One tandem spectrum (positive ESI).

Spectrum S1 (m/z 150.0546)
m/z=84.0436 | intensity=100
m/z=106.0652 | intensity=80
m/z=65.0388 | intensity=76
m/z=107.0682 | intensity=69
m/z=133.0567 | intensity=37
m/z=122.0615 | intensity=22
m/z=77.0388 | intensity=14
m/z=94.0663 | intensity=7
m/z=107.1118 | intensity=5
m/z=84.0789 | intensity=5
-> The ion is C8H8NO2+. Confidence 0.98. It comes off at 89 s.
Peaks:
- 65.0388: C5H5+ (C3H3NO2 lost)
- 77.0388: C6H5+ (C2H3NO2 lost)
- 84.0436: C4H6NO+ (C4H2O lost)
- 106.0652: C7H8N+ (CO2 lost)

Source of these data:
Organism or sample type: Homo sapiens
MS platform: 6540 Q-TOF LC/MS
Treatment: IL-12/IL-18 cytokines
Time: 16 h
Material: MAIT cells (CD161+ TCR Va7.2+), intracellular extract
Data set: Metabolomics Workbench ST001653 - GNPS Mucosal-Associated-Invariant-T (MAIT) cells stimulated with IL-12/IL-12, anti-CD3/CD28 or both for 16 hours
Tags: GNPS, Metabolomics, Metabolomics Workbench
